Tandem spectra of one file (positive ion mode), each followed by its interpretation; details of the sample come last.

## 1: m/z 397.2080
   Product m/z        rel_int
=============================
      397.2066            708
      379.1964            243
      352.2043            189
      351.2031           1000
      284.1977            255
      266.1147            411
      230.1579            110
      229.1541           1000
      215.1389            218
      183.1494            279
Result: Ion C18H29N4O6+, likely [M+H]+ of C18H28N4O6; structure open. Class: Polypeptides. Elutes at 2.5 min.
Structure candidates for C18H28N4O6 [M+H]+, most likely first: 18% CCC(C)C(NC(=O)C1CCCN1C(=O)CNC(=O)C1CCC(=O)N1)C(=O)O (in silico) | 5% CC(C)CC(NC(=O)C1CCCN1C(=O)CNC(=O)C1CCC(=O)N1)C(=O)O (in silico) | 77% something else

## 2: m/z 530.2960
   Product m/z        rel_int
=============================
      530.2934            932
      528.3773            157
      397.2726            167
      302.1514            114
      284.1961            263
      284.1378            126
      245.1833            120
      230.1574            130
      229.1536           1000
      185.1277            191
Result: Ion C27H40N5O6+, likely [M+H]+ of C27H39N5O6; structure open. Elutes at 3.3 min.
Structure candidates for C27H39N5O6 [M+H]+, most likely first: 16% CC(C)CC(NC(=O)C1CCCN1C(=O)C(Cc1ccccc1)NC(=O)C1CCCN1C(=O)CN)C(=O)O | 13% CCC(C)C(NC(=O)C1CCCN1C(=O)C(Cc1ccccc1)NC(=O)C1CCCN1C(=O)CN)C(=O)O | 71% something else

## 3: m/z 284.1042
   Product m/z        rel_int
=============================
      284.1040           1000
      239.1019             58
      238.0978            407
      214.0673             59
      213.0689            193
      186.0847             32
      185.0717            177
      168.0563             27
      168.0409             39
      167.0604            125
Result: Ion C15H14N3O3+, likely [M+H]+ of C15H13N3O3; structure open. Elutes at 4.3 min.
Structure candidates for C15H13N3O3 [M+H]+, most likely first: 29% 2-(9H-pyrido[3,4-b]indole-3-carbonylamino)propanoic acid, CC(NC(=O)c1cc2c(cn1)[nH]c1ccccc12)C(=O)O | 15% CC(NC(=O)c1nccc2c1[nH]c1ccccc12)C(=O)O (in silico) | 56% something else

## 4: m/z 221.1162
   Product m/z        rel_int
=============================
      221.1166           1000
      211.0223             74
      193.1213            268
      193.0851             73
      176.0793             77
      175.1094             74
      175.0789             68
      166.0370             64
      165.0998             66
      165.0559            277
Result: The ion is C13H17O3+. Elutes at 5.7 min.
Structure candidates for C13H16O3 [M+H]+, most likely first: 15% 7-methoxy-2,2-dimethyl-3,4-dihydrochromene-6-carbaldehyde, COc1cc2c(cc1C=O)CCC(C)(C)O2 | 6% 8-methoxy-2,2-dimethyl-3,4-dihydrochromene-5-carbaldehyde, COc1ccc(C=O)c2c1OC(C)(C)CC2 | 4% 8-methoxy-2,2-dimethyl-3,4-dihydrochromene-6-carbaldehyde, COc1cc(C=O)cc2c1OC(C)(C)CC2 | 4% 5,6-dimethoxy-3,3-dimethyl-2H-inden-1-one, COc1cc2c(cc1OC)C(C)(C)CC2=O | 71% something else

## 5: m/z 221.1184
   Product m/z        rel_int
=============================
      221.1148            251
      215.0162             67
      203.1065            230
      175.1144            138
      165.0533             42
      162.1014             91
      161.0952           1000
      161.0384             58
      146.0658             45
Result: The ion is C13H17O3+. Elutes at 6.1 min.

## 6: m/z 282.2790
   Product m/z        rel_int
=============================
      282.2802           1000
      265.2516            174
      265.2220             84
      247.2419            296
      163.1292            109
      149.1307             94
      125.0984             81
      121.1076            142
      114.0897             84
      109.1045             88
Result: The ion is C18H36NO+. Elutes at 7.3 min.

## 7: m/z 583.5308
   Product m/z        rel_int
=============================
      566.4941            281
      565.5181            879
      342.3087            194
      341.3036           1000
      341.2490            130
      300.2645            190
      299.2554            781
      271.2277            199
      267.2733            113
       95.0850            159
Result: Ion formula probably C36H71O5+. Elutes at 9.6 min.

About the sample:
Organism or sample type: Staphylococcus epidermidis
MS platform: maXis
Study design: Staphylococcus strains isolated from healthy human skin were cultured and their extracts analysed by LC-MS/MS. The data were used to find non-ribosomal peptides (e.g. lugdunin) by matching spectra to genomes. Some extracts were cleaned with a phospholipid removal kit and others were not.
Extract: methanol
Medium: Tryptic Soy Broth
Material: bacterial culture supernatant extract
Setting: healthy human skin isolate
Title: Staphylococcus healthy skin isolates
MassIVE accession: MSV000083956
